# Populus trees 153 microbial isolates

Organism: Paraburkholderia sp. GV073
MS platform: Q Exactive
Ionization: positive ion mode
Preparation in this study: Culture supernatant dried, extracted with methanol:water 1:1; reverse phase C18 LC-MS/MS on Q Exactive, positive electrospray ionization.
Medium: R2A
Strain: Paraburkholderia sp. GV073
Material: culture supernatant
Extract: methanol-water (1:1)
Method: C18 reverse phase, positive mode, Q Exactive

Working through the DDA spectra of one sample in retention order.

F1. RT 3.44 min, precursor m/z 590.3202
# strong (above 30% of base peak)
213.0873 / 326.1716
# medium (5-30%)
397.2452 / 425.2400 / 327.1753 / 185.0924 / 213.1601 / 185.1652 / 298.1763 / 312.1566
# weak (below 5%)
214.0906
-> No confident match or formula.

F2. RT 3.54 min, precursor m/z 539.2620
# strong (above 30% of base peak)
495.2722 [C26H35N6O4+ (CO2 lost)]
# medium (5-30%)
348.2036 [C17H26N5O3+] / 183.1243 [C8H15N4O+] / 539.2618 [C27H35N6O6+ precursor] / 496.2752 / 141.1024 [C7H13N2O+] / 478.2458 [C26H32N5O4+ (CH3NO2 lost)] / 285.1714 [C16H21N4O+] / 436.2237 [C25H30N3O4+] / 339.1708 [C20H23N2O3+] / 270.1242 [C15H16N3O2+] / 215.1183 [C13H15N2O+] / 243.1133 [C14H15N2O2+] / 346.1880 [C17H24N5O3+] / 330.1931 [C17H24N5O2+] / 313.1673 / 243.1495 [C15H19N2O+]
# weak (below 5%)
140.0820 [C6H10N3O+] / 242.1293 [C14H16N3O+]
-> Ion C27H35N6O6+, likely [M+H]+ of C27H34N6O6; structure open. Class: Carboxylic acids and derivatives.

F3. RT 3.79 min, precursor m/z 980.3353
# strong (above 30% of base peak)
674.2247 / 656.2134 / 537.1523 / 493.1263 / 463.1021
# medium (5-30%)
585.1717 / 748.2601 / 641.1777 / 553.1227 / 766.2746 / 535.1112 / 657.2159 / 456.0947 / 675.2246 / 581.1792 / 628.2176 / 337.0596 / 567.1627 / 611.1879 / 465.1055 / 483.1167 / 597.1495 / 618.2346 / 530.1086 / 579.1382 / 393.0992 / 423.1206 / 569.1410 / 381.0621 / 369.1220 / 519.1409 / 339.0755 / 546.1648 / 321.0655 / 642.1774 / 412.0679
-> Not annotated.

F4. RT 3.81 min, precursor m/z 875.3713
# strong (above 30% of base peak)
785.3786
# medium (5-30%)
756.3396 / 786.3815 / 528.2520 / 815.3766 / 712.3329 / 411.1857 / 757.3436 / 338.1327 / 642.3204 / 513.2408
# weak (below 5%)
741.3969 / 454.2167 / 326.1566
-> Unassigned.

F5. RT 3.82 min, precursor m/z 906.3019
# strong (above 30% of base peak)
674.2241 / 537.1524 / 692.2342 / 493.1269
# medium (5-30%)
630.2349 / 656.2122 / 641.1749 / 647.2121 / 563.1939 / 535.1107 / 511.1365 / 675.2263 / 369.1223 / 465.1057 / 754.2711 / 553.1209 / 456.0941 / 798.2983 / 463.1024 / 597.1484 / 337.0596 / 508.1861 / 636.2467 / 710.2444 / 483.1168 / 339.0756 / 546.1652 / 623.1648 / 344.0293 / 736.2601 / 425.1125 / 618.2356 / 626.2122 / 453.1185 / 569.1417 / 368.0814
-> Unknown.

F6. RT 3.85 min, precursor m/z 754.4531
# strong (above 30% of base peak)
360.1923 / 296.1972 [C15H26N3O3+]
# medium (5-30%)
263.1394 [C14H19N2O3+] / 197.1286 [C10H17N2O2+] / 361.1955 / 367.2708 / 395.2659 [C20H35N4O4+] / 169.1337 [C9H17N2O+]
-> Ion formula C39H60N7O8+; adduct and structure open. Class: Polypeptides.

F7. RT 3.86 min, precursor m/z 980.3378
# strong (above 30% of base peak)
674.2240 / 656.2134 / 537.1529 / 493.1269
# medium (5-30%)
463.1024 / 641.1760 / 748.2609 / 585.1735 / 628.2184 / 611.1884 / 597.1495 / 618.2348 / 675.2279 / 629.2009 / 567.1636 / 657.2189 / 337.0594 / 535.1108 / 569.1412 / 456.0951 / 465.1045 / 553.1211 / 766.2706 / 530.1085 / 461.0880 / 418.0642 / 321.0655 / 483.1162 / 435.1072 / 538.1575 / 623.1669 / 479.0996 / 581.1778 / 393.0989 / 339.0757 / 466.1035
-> Not annotated.

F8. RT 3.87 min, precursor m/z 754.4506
# strong (above 30% of base peak)
360.1922 / 296.1973 [C15H26N3O3+]
# medium (5-30%)
263.1394 [C14H19N2O3+] / 197.1286 [C10H17N2O2+] / 361.1953 / 367.2708 / 395.2660 [C20H35N4O4+] / 169.1337 [C9H17N2O+]
-> Ion formula C39H60N7O8+; adduct and structure open. Class: Polypeptides.

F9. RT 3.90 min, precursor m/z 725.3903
# strong (above 30% of base peak)
263.1394 [C14H19N2O3+] / 300.1923 [C14H26N3O4+] / 201.1236 [C9H17N2O3+]
# medium (5-30%)
426.2025 [C23H28N3O5+] / 255.1706 [C13H23N2O3+] / 173.1286 [C8H17N2O2+] / 261.1237 [C14H17N2O3+] / 136.0759 [C8H10NO+] / 264.1427 / 301.1957
# weak (below 5%)
233.1288 [C13H17N2O2+]
-> Ion C37H53N6O9+, likely [M+H]+ of C37H52N6O9; structure open. Class: Carboxylic acids and derivatives.
Candidates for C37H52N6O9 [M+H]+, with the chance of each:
CC(C)CC(NC(=O)C(N)CO)C(=O)NC(C(=O)NC(Cc1ccc(O)cc1)C(=O)N1CCCC1C(=O)NC(Cc1ccccc1)C(=O)O)C(C)C (in silico) 0.10
none of these 0.90

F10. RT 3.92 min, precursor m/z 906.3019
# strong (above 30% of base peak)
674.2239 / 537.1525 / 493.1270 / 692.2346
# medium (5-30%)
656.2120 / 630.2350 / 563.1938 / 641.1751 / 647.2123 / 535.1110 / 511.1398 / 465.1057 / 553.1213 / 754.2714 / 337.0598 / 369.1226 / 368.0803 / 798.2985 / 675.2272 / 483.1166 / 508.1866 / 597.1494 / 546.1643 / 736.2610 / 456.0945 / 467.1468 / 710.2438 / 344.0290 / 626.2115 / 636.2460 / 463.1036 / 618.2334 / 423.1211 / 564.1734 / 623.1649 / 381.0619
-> Unassigned.

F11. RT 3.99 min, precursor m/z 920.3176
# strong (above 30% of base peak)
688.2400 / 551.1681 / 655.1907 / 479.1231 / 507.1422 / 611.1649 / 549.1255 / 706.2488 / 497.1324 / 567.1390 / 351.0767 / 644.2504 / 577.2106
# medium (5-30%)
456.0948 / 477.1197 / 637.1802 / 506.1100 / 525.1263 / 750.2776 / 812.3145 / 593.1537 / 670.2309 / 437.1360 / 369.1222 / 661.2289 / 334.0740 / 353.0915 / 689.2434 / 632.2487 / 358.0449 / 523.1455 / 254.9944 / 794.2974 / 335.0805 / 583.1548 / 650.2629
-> No confident match or formula.

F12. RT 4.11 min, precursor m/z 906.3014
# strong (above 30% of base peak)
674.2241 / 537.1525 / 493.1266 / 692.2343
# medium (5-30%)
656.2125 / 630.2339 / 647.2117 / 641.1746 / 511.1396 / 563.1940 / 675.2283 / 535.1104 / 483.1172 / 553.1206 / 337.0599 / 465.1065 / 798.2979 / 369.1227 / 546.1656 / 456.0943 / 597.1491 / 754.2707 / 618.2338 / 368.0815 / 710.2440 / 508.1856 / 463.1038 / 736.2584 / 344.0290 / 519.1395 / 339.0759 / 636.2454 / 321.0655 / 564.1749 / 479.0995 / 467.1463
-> No confident match or formula.

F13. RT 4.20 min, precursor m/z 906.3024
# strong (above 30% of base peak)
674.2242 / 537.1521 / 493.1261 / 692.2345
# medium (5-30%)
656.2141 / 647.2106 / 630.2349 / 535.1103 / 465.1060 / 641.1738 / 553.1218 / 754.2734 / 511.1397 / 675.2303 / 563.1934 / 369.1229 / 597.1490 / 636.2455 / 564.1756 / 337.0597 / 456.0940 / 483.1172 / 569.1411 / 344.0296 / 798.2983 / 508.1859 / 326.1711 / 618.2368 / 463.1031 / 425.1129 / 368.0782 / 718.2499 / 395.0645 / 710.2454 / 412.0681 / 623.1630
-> No confident match or formula.

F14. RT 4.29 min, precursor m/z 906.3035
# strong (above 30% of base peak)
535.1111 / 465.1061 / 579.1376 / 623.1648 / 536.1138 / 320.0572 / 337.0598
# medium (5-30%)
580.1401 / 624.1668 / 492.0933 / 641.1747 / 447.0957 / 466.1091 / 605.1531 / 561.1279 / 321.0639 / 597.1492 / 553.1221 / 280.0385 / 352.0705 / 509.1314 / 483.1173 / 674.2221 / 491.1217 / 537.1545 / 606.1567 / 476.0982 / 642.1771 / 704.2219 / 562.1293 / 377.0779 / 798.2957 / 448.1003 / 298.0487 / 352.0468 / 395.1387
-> No confident match or formula.

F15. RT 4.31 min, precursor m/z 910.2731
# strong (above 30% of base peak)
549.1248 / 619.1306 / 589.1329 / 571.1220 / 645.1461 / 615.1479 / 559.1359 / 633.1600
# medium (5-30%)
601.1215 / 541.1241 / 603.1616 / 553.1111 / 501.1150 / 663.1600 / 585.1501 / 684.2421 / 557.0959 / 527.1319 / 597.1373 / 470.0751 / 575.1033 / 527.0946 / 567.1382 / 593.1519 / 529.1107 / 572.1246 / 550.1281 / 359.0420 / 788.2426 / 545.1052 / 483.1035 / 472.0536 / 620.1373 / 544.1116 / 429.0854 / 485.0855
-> No confident match or formula.

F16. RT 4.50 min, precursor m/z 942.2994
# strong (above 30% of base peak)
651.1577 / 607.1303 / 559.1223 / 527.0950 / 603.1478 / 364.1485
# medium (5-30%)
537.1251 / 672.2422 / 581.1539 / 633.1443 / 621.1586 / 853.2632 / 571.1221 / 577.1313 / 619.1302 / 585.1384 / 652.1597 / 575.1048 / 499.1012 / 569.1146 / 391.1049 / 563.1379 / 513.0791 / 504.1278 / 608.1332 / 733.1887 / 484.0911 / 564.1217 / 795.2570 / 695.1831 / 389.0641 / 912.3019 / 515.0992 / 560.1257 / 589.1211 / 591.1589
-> No confident match or formula.

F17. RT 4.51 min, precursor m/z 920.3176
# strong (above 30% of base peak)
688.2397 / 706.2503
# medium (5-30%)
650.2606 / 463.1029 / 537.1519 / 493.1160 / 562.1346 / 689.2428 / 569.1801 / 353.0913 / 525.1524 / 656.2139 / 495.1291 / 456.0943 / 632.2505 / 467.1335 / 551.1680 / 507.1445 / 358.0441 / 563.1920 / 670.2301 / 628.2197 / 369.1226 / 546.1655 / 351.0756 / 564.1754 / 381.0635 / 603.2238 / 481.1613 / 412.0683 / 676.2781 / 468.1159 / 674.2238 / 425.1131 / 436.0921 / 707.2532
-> Unknown.

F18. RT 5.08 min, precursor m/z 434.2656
# strong (above 30% of base peak)
162.0916 [C10H12NO+] / 275.1758 [C16H23N2O2+] / 120.0809 [C8H10N+]
# medium (5-30%)
257.1651 [C16H21N2O+] / 229.1704 [C15H21N2+] / 276.1792 / 245.1863 [C12H25N2O3+] / 303.1708 [C17H23N2O3+] / 128.1071 [C7H14NO+]
-> Ion C23H36N3O5+, likely [M+H]+ of C23H35N3O5; structure open.
